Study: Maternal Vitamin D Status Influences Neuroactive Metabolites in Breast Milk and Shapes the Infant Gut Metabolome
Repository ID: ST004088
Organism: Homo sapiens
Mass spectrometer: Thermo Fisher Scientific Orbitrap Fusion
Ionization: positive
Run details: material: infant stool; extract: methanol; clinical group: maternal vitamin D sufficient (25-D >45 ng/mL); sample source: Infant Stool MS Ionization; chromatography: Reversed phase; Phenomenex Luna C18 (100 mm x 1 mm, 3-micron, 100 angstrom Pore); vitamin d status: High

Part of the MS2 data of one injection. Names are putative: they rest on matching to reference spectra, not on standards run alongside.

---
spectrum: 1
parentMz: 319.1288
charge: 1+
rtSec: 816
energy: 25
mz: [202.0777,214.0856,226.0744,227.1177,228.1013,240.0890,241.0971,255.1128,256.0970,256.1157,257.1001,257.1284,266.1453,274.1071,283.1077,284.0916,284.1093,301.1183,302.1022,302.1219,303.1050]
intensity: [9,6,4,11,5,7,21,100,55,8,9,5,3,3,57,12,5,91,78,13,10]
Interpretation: Ion C16H19N2O5+, likely [M+H]+ of C16H18N2O5; structure open. Estimated probability 0.89.
Structure candidates for C16H18N2O5 [M+H]+, most likely first: 0.16 C=CC1=C(C)C(=O)NC1=CC1(O)NC(=O)C(CCC(=O)O)=C1C; 0.15 C=CC1=C(C)C(=O)NC1(O)C=C1NC(=O)C(CCC(=O)O)=C1C; 0.12 C=CC1=C(C)C(O)(C=C2NC(=O)C(CCC(=O)O)=C2C)NC1=O; 0.12 C=CC1=C(C)C(=CC2(O)NC(=O)C(CCC(=O)O)=C2C)NC1=O; 0.45 other
Peak formulas, by exact mass: 214.0856 C13H12NO2+ (loss of C3H7NO3); 227.1177 C14H15N2O+ (loss of C2H4O4); 228.1013 C14H14NO2+ (loss of C2H5NO3); 241.0971 C14H13N2O2+ (loss of C2H6O3); 255.1128 C15H15N2O2+ (loss of CH2O2 + H2O); 256.0970 C15H14NO3+ (loss of CH5NO2); 257.1284 C15H17N2O2+ (loss of CH2O3); 283.1077 C16H15N2O3+ (loss of 2 H2O); 284.0916 C16H14NO4+ (loss of H2O + NH3); 301.1183 C16H17N2O4+ (loss of H2O); 302.1022 C16H16NO5+ (loss of NH3)

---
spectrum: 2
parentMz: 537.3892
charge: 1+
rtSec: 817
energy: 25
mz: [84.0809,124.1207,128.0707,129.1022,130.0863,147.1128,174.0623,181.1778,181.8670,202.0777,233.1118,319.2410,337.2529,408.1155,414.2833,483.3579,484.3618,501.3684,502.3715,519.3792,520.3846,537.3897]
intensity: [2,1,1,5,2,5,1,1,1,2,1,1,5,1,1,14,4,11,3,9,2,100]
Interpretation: Formula C30H52N2O6, ion [M+H]+. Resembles Lys-CA (CC(CCC(=O)NC(CCCCN)C(=O)O)C1CCC2C3C(O)CC4CC(O)CCC4(C)C3CC(O)C12C) but not peak for peak; possibly an isomer. Alternative with the same formula: Lys-bMCA (CC(CCC(=O)NC(CCCCN)C(=O)O)C1CCC2C3C(O)C(O)C4CC(O)CCC4(C)C3CCC12C).
Peak formulas, by exact mass: 84.0809 C5H10N+; 128.0707 C6H10NO2+; 129.1022 C6H13N2O+; 130.0863 C6H12NO2+; 147.1128 C6H15N2O2+; 483.3579 C30H47N2O3+ (loss of 3 H2O); 501.3684 C30H49N2O4+ (loss of 2 H2O); 519.3792 C30H51N2O5+ (loss of H2O); 537.3897 C30H53N2O6+ precursor

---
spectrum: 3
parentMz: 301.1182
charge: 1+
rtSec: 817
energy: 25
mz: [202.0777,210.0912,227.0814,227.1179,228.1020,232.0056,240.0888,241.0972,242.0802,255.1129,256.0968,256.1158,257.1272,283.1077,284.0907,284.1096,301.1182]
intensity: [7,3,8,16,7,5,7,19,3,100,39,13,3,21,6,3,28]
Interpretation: Composition C16H17N2O4+; not identified further. Estimated probability 1.00.
Peak formulas, by exact mass: 227.0814 C13H11N2O2+ (loss of C3H6O2); 227.1179 C14H15N2O+ (loss of C2H2O3); 228.1020 C14H14NO2+ (loss of C2H3NO2); 241.0972 C14H13N2O2+ (loss of C2H4O2); 255.1129 C15H15N2O2+ (loss of CH2O2); 256.0968 C15H14NO3+ (loss of CH3NO); 283.1077 C16H15N2O3+ (loss of H2O); 284.0907 C16H14NO4+ (loss of NH3); 301.1182 C16H17N2O4+ precursor

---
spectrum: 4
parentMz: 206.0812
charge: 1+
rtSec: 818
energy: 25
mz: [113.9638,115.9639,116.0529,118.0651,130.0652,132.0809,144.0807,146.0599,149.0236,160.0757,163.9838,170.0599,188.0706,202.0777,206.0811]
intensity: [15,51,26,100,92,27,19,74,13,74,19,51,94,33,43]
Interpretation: [M+H]+ of Indolelactic acid (C11H11NO3); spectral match. O=C(O)C(O)Cc1c[nH]c2ccccc12.
Peak formulas, by exact mass: 118.0651 C8H8N+ (loss of C3H4O3); 130.0652 C9H8N+ indolylmethyl (quinolinium); 132.0809 C9H10N+ (loss of C2H2O3); 144.0807 C10H10N+ (loss of CH2O3); 146.0599 C9H8NO+ (loss of C2H4O2); 160.0757 C10H10NO+ (loss of CH2O2); 170.0599 C11H8NO+ (loss of 2 H2O); 188.0706 C11H10NO2+ (loss of H2O); 206.0811 C11H12NO3+ precursor

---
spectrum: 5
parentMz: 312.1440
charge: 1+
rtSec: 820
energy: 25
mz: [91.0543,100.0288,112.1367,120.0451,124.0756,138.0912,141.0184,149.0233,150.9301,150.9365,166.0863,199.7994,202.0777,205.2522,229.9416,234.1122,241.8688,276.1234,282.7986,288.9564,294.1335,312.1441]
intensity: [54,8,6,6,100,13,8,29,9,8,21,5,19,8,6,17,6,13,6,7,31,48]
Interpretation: Best ion formula, uncertain: C15H22NO6+. Estimated probability 0.76.
Peak formulas, by exact mass: 91.0543 C7H7+; 120.0451 C7H6NO+ (loss of C8H16O5); 124.0756 C7H10NO+ (loss of C8H12O5); 138.0912 C8H12NO+ (loss of C7H10O5); 141.0184 C6H5O4+ (loss of C9H17NO2); 149.0233 C8H5O3+ (loss of C7H17NO3); 166.0863 C9H12NO2+ (loss of C6H10O4); 234.1122 C13H16NO3+ (loss of C2H6O3); 276.1234 C15H18NO4+ (loss of 2 H2O); 294.1335 C15H20NO5+ (loss of H2O); 312.1441 C15H22NO6+ precursor

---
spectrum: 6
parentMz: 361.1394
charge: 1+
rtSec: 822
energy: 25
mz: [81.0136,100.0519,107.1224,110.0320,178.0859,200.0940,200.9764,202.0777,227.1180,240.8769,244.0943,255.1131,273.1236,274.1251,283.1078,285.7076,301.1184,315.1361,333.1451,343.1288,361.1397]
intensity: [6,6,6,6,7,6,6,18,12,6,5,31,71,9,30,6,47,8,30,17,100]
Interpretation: Ion C18H21N2O6+, likely [M+H]+ of C18H20N2O6; structure open. Estimated probability 0.94.
Structure candidates for C18H20N2O6 [M+H]+, most likely first: 0.09 CC1=C(CCC(=O)O)C(=Cc2[nH]c(C=O)c(C)c2CCC(=O)O)NC1=O (in silico); 0.03 Cc1c(-c2[nH]c(C=O)c(CCC(=O)O)c2C)[nH]c(C=O)c1CCC(=O)O (in silico); 0.03 Cc1c(C=O)[nH]c(-c2[nH]c(C=O)c(C)c2CCC(=O)O)c1CCC(=O)O (in silico); 0.85 other
Peak formulas, by exact mass: 178.0859 C10H12NO2+ (loss of C8H9NO4); 227.1180 C14H15N2O+ (loss of C4H6O5); 255.1131 C15H15N2O2+ (loss of C3H6O4); 273.1236 C15H17N2O3+ (loss of C3H4O3); 283.1078 C16H15N2O3+ (loss of C2H6O3); 301.1184 C16H17N2O4+ (loss of C2H4O2); 333.1451 C17H21N2O5+ (loss of CO); 343.1288 C18H19N2O5+ (loss of H2O); 361.1397 C18H21N2O6+ precursor

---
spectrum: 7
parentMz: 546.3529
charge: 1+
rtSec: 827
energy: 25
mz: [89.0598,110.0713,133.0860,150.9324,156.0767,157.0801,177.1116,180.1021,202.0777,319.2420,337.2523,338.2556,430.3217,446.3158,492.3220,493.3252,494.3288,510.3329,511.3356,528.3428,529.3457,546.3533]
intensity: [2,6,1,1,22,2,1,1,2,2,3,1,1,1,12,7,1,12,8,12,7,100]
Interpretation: C30H47N3O6, seen as [M+H]+. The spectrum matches His-CA, CC(CCC(=O)NC(Cc1c[nH]cn1)C(=O)O)C1CCC2C3C(O)CC4CC(O)CCC4(C)C3CC(O)C12C (MSI level 2).
Peak formulas, by exact mass: 110.0713 C5H8N3+ histidine immonium; 156.0767 C6H10N3O2+; 319.2420 C24H31+; 337.2523 C24H33O+; 430.3217 C29H40N3+ (loss of CH8O6); 446.3158 C29H40N3O+ (loss of CH8O5); 492.3220 C30H42N3O3+ (loss of 3 H2O); 493.3252 C27H45N2O6+ (loss of C3H3N); 510.3329 C30H44N3O4+ (loss of 2 H2O); 528.3428 C30H46N3O5+ (loss of H2O); 546.3533 C30H48N3O6+ precursor

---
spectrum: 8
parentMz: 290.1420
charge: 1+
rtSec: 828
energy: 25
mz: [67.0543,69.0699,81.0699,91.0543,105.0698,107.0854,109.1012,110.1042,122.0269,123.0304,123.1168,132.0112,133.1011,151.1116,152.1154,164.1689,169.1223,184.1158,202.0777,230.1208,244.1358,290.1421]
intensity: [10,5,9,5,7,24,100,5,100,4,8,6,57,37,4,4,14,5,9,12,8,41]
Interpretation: Ion C13H24NO4S+, likely [M+H]+ of C13H23NO4S; structure open. Estimated probability 0.93.
Peak formulas, by exact mass: 67.0543 C5H7+; 69.0699 C5H9+; 81.0699 C6H9+; 91.0543 C7H7+ (loss of C6H17NO4S); 105.0698 C8H9+ (loss of C5H15NO4S); 107.0854 C8H11+ (loss of C5H13NO4S); 109.1012 C8H13+ (loss of C5H11NO4S); 122.0269 C3H8NO2S+ (loss of C10H16O2); 123.1168 C9H15+ (loss of C4H9NO4S); 132.0112 C4H6NO2S+ (loss of C9H18O2); 133.1011 C10H13+ (loss of C3H11NO4S); 151.1116 C10H15O+ (loss of C3H9NO3S); 169.1223 C10H17O2+ (loss of C3H7NO2S); 184.1158 C10H18NS+ (loss of C3H6O4); 230.1208 C11H20NO2S+ (loss of C2H4O2); 244.1358 C12H22NO2S+ (loss of CH2O2); 290.1421 C13H24NO4S+ precursor
